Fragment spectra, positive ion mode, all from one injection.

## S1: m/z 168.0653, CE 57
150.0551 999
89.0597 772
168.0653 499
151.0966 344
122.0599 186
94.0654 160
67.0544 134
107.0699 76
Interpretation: Ion C8H10NO3+, likely [M+H]+ of C8H9NO3; structure open. Likely class: Pyridines and derivatives. Confidence 0.98. Observed at 92 s.
Peak formulas, by exact mass: 67.0544 C5H7+; 94.0654 C6H8N+ (loss of C2H2O3); 122.0599 C7H8NO+ (loss of CH2O2); 150.0551 C8H8NO2+ (loss of H2O); 168.0653 C8H10NO3+ (precursor)
Chance of each structure for C8H9NO3 [M+H]+: 35% Pyridoxal, Cc1ncc(CO)c(C=O)c1O; 3% O=C1NC(=O)C2C(O)C=CCC12; 62% other

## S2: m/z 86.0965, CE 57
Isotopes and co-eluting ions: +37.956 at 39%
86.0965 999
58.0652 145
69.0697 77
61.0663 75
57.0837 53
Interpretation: Ion formula C5H12N+; adduct and structure open. Confidence 0.97. Observed at 92 s.
Peak formulas, by exact mass: 58.0652 C3H8N+ (loss of C2H4); 69.0697 C5H9+ (loss of NH3); 86.0965 C5H12N+ (precursor)
Chance of each structure for C5H11N [M+H]+: 6% 2-ethyl-2-methylaziridine, CCC1(C)CN1; 4% 2-ethyl-3-methylaziridine, CCC1NC1C; 90% other

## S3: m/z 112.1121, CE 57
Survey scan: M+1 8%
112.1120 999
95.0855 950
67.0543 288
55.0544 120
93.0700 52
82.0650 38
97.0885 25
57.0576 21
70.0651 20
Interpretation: Ion formula C7H14N+; adduct and structure open. Confidence 1.00. Observed at 89 s.
Peak formulas, by exact mass: 55.0544 C4H7+ (loss of C3H7N); 67.0543 C5H7+ (loss of C2H7N); 95.0855 C7H11+ (loss of NH3); 112.1120 C7H14N+ (precursor)

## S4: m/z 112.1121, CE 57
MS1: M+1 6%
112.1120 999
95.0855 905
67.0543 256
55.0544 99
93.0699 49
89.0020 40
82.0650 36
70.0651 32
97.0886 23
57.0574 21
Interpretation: Ion formula C7H14N+; adduct and structure open. Confidence 1.00. Observed at 80 s.
Peak formulas, by exact mass: 55.0544 C4H7+ (loss of C3H7N); 67.0543 C5H7+ (loss of C2H7N); 95.0855 C7H11+ (loss of NH3); 112.1120 C7H14N+ (precursor)

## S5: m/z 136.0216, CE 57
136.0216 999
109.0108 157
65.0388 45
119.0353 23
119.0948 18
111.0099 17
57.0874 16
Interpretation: Ion formula C7H6NS+; adduct and structure open. Confidence 0.96. Observed at 76 s.
Peak formulas, by exact mass: 65.0388 C5H5+ (loss of C2HNS); 109.0108 C6H5S+ (loss of HCN); 136.0216 C7H6NS+ (precursor)

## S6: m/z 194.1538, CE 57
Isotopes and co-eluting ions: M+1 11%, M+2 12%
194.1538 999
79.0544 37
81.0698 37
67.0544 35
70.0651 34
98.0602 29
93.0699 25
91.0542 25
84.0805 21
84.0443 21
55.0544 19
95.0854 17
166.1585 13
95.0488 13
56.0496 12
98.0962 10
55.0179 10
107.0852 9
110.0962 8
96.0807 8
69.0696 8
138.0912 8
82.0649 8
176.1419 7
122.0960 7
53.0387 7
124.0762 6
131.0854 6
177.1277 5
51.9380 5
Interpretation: Ion formula C12H20NO+; adduct and structure open. Confidence 1.00. Observed at 81 s.
Peak formulas, by exact mass: 53.0387 C4H5+; 55.0179 C3H3O+; 55.0544 C4H7+; 56.0496 C3H6N+; 67.0544 C5H7+; 69.0696 C5H9+; 70.0651 C4H8N+; 79.0544 C6H7+; 81.0698 C6H9+; 82.0649 C5H8N+; 84.0443 C4H6NO+; 84.0805 C5H10N+; 91.0542 C7H7+; 93.0699 C7H9+; 95.0488 C6H7O+ (loss of C6H13N); 95.0854 C7H11+ (loss of C5H9NO); 96.0807 C6H10N+ (loss of C6H10O); 98.0602 C5H8NO+ (loss of C7H12); 98.0962 C6H12N+ (loss of C6H8O); 107.0852 C8H11+ (loss of C4H9NO); 110.0962 C7H12N+ (loss of C5H8O); 122.0960 C8H12N+ (loss of C4H8O); 124.0762 C7H10NO+ (loss of C5H10); 131.0854 C10H11+ (loss of C2H9NO); 138.0912 C8H12NO+ (loss of C4H8); 166.1585 C11H20N+ (loss of CO); 177.1277 C12H17O+ (loss of NH3); 194.1538 C12H20NO+ (precursor)

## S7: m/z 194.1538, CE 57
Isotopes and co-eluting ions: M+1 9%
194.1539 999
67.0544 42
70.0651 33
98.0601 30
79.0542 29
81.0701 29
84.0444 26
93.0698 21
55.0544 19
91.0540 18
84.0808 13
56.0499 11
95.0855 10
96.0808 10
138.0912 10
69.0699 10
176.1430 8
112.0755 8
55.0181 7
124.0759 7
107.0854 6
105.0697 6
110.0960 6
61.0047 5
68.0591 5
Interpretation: Ion C12H20NO+, likely [M+H]+ of C12H19NO; structure open. Confidence 0.86. Observed at 91 s.
Peak formulas, by exact mass: 55.0181 C3H3O+; 55.0544 C4H7+; 56.0499 C3H6N+; 67.0544 C5H7+; 69.0699 C5H9+; 70.0651 C4H8N+; 79.0542 C6H7+; 81.0701 C6H9+; 84.0444 C4H6NO+; 84.0808 C5H10N+; 91.0540 C7H7+; 93.0698 C7H9+; 95.0855 C7H11+ (loss of C5H9NO); 96.0808 C6H10N+ (loss of C6H10O); 98.0601 C5H8NO+ (loss of C7H12); 105.0697 C8H9+ (loss of C4H11NO); 107.0854 C8H11+ (loss of C4H9NO); 110.0960 C7H12N+ (loss of C5H8O); 112.0755 C6H10NO+ (loss of C6H10); 124.0759 C7H10NO+ (loss of C5H10); 138.0912 C8H12NO+ (loss of C4H8); 176.1430 C12H18N+ (loss of H2O); 194.1539 C12H20NO+ (precursor)
Chance of each structure for C12H19NO [M+H]+: 15% 1-azatricyclo[7.3.1.05,13]tridecan-2-one, O=C1CCC2CCCC3CCCN1C32; 6% 4-methyl-9-azatricyclo[7.3.0.03,5]dodecan-8-one, CC1C2CCC(=O)N3CCCC3CC12; 5% C=CCC1CCCC(=O)N2CCCC12; 74% other

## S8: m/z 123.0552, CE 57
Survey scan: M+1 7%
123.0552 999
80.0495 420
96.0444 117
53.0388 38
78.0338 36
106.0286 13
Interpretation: C6H6N2O, seen as [M+H]+. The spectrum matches Nicotinamide, N=C(O)c1cccnc1 (MSI level 2). No standard was run, so an isomer is possible. Class: Pyridines and derivatives. Observed at 93 s.
Peak formulas, by exact mass: 53.0388 C4H5+ (loss of C2H2N2O); 78.0338 C5H4N+ (loss of CH3NO); 80.0495 C5H6N+ (loss of HNCO); 96.0444 C5H6NO+ (loss of HCN); 106.0286 C6H4NO+ (loss of NH3); 123.0552 C6H7N2O+ (precursor)

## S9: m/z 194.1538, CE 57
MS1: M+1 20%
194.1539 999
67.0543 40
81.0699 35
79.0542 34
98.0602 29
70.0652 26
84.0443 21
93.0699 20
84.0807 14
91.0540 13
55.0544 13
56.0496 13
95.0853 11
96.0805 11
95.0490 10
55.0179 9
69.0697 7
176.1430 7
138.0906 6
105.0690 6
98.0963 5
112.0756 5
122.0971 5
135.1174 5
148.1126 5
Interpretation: Ion C12H20NO+, likely [M+H]+ of C12H19NO; structure open. Confidence 0.86. Observed at 86 s.
Peak formulas, by exact mass: 55.0179 C3H3O+; 55.0544 C4H7+; 56.0496 C3H6N+; 67.0543 C5H7+; 69.0697 C5H9+; 70.0652 C4H8N+; 79.0542 C6H7+; 81.0699 C6H9+; 84.0443 C4H6NO+; 84.0807 C5H10N+; 91.0540 C7H7+; 93.0699 C7H9+; 95.0490 C6H7O+ (loss of C6H13N); 95.0853 C7H11+ (loss of C5H9NO); 96.0805 C6H10N+ (loss of C6H10O); 98.0602 C5H8NO+ (loss of C7H12); 98.0963 C6H12N+ (loss of C6H8O); 105.0690 C8H9+ (loss of C4H11NO); 112.0756 C6H10NO+ (loss of C6H10); 122.0971 C8H12N+ (loss of C4H8O); 135.1174 C10H15+ (loss of C2H5NO); 138.0906 C8H12NO+ (loss of C4H8); 148.1126 C10H14N+ (loss of C2H6O); 176.1430 C12H18N+ (loss of H2O); 194.1539 C12H20NO+ (precursor)
Chance of each structure for C12H19NO [M+H]+: 15% 1-azatricyclo[7.3.1.05,13]tridecan-2-one, O=C1CCC2CCCC3CCCN1C32; 6% 4-methyl-9-azatricyclo[7.3.0.03,5]dodecan-8-one, CC1C2CCC(=O)N3CCCC3CC12; 5% C=CCC1CCCC(=O)N2CCCC12; 74% other

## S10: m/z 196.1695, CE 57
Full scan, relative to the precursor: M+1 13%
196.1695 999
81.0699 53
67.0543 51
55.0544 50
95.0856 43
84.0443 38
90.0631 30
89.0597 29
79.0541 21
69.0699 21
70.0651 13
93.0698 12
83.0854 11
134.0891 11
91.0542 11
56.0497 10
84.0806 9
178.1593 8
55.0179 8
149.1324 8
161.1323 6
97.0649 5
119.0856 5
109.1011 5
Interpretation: Ion C12H22NO+, likely [M+H]+ of C12H21NO; structure open. Confidence 0.73. Observed at 84 s.
Peak formulas, by exact mass: 55.0179 C3H3O+; 55.0544 C4H7+; 56.0497 C3H6N+; 67.0543 C5H7+; 69.0699 C5H9+; 70.0651 C4H8N+; 79.0541 C6H7+; 81.0699 C6H9+; 83.0854 C6H11+; 84.0443 C4H6NO+; 84.0806 C5H10N+; 91.0542 C7H7+; 93.0698 C7H9+; 95.0856 C7H11+; 97.0649 C6H9O+ (loss of C6H13N); 109.1011 C8H13+ (loss of C4H9NO); 119.0856 C9H11+ (loss of C3H11NO); 149.1324 C11H17+ (loss of CH5NO); 161.1323 C12H17+ (loss of H2O + NH3); 178.1593 C12H20N+ (loss of H2O); 196.1695 C12H22NO+ (precursor)

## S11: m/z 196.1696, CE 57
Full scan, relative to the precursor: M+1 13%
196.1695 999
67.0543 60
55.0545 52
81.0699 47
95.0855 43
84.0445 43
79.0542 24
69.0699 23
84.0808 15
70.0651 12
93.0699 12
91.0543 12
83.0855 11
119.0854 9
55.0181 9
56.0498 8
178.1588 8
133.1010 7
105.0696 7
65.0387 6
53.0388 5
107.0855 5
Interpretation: Ion formula C12H22NO+; adduct and structure open. Confidence 1.00. Observed at 92 s.
Peak formulas, by exact mass: 53.0388 C4H5+; 55.0181 C3H3O+; 55.0545 C4H7+; 56.0498 C3H6N+; 65.0387 C5H5+; 67.0543 C5H7+; 69.0699 C5H9+; 70.0651 C4H8N+; 79.0542 C6H7+; 81.0699 C6H9+; 83.0855 C6H11+; 84.0445 C4H6NO+; 84.0808 C5H10N+; 91.0543 C7H7+; 93.0699 C7H9+; 95.0855 C7H11+; 105.0696 C8H9+ (loss of C4H13NO); 107.0855 C8H11+ (loss of C4H11NO); 119.0854 C9H11+ (loss of C3H11NO); 133.1010 C10H13+ (loss of C2H9NO); 178.1588 C12H20N+ (loss of H2O); 196.1695 C12H22NO+ (precursor)

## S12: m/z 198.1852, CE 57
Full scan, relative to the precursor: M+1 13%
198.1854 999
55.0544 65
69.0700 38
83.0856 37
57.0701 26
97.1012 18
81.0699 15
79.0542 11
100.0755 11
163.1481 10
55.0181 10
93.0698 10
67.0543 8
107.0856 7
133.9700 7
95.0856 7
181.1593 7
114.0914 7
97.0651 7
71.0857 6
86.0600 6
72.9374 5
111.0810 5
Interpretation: Ion formula C12H24NO+; adduct and structure open. Confidence 1.00. Observed at 80 s.
Peak formulas, by exact mass: 55.0181 C3H3O+; 55.0544 C4H7+; 57.0701 C4H9+; 67.0543 C5H7+; 69.0700 C5H9+; 71.0857 C5H11+; 79.0542 C6H7+; 81.0699 C6H9+; 83.0856 C6H11+; 86.0600 C4H8NO+; 93.0698 C7H9+; 95.0856 C7H11+; 97.0651 C6H9O+; 97.1012 C7H13+; 100.0755 C5H10NO+ (loss of C7H14); 107.0856 C8H11+ (loss of C4H13NO); 111.0810 C7H11O+ (loss of C5H13N); 114.0914 C6H12NO+ (loss of C6H12); 163.1481 C12H19+ (loss of H2O + NH3); 181.1593 C12H21O+ (loss of NH3); 198.1854 C12H24NO+ (precursor)

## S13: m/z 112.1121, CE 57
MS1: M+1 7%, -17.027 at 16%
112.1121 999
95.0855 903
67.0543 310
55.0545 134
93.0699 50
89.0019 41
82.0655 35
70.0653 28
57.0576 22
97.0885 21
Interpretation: Ion formula C7H14N+; adduct and structure open. Confidence 1.00. Observed at 76 s.
Peak formulas, by exact mass: 55.0545 C4H7+ (loss of C3H7N); 67.0543 C5H7+ (loss of C2H7N); 95.0855 C7H11+ (loss of NH3); 112.1121 C7H14N+ (precursor)

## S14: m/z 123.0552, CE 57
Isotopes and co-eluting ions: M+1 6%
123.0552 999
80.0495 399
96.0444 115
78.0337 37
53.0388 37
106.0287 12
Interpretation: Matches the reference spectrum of Nicotinamide. Formula C6H6N2O, ion [M+H]+, structure N=C(O)c1cccnc1. Class: Pyridines and derivatives. Observed at 88 s.
Peak formulas, by exact mass: 53.0388 C4H5+ (loss of C2H2N2O); 78.0337 C5H4N+ (loss of CH3NO); 80.0495 C5H6N+ (loss of HNCO); 96.0444 C5H6NO+ (loss of HCN); 106.0287 C6H4NO+ (loss of NH3); 123.0552 C6H7N2O+ (precursor)

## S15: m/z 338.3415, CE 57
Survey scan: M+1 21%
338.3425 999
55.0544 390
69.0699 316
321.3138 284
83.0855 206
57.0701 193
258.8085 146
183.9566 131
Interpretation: Ion formula C22H44NO+; adduct and structure open. Confidence 1.00. Observed at 79 s.
Peak formulas, by exact mass: 55.0544 C4H7+; 57.0701 C4H9+; 69.0699 C5H9+; 83.0855 C6H11+; 338.3425 C22H44NO+ (precursor)

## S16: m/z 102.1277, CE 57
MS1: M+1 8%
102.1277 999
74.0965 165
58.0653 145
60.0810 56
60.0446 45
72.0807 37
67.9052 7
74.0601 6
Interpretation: Ion formula C6H16N+; adduct and structure open. Likely class: Organonitrogen compounds. Confidence 1.00. Observed at 90 s.
Peak formulas, by exact mass: 58.0653 C3H8N+ (loss of C3H8); 60.0810 C3H10N+ (loss of C3H6); 72.0807 C4H10N+ (loss of C2H6); 74.0965 C4H12N+ (loss of C2H4); 102.1277 C6H16N+ (precursor)

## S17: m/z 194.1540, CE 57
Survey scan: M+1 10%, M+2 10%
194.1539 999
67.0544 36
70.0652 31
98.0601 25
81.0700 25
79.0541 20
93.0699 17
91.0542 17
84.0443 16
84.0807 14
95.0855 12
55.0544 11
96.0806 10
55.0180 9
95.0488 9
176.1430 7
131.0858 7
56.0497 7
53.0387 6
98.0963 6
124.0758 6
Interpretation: Ion C12H20NO+, likely [M+H]+ of C12H19NO; structure open. Confidence 0.86. Observed at 76 s.
Peak formulas, by exact mass: 53.0387 C4H5+; 55.0180 C3H3O+; 55.0544 C4H7+; 56.0497 C3H6N+; 67.0544 C5H7+; 70.0652 C4H8N+; 79.0541 C6H7+; 81.0700 C6H9+; 84.0443 C4H6NO+; 84.0807 C5H10N+; 91.0542 C7H7+; 93.0699 C7H9+; 95.0488 C6H7O+ (loss of C6H13N); 95.0855 C7H11+ (loss of C5H9NO); 96.0806 C6H10N+ (loss of C6H10O); 98.0601 C5H8NO+ (loss of C7H12); 98.0963 C6H12N+ (loss of C6H8O); 124.0758 C7H10NO+ (loss of C5H10); 131.0858 C10H11+ (loss of C2H9NO); 176.1430 C12H18N+ (loss of H2O); 194.1539 C12H20NO+ (precursor)
Chance of each structure for C12H19NO [M+H]+: 15% 1-azatricyclo[7.3.1.05,13]tridecan-2-one, O=C1CCC2CCCC3CCCN1C32; 6% 4-methyl-9-azatricyclo[7.3.0.03,5]dodecan-8-one, CC1C2CCC(=O)N3CCCC3CC12; 5% C=CCC1CCCC(=O)N2CCCC12; 74% other

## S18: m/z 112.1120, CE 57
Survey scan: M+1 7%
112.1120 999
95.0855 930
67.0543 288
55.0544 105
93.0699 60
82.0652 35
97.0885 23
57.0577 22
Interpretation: Ion formula C7H14N+; adduct and structure open. Confidence 1.00. Observed at 94 s.
Peak formulas, by exact mass: 55.0544 C4H7+ (loss of C3H7N); 67.0543 C5H7+ (loss of C2H7N); 95.0855 C7H11+ (loss of NH3); 112.1120 C7H14N+ (precursor)

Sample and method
Source: Homo sapiens
Mass spectrometer: Thermo Q Exactive HF hybrid Orbitrap
Sample metadata: strain: A549; treatment: mock infection (DMEM only); material: A549 cells; time: 4 days; genotype: Human
Study: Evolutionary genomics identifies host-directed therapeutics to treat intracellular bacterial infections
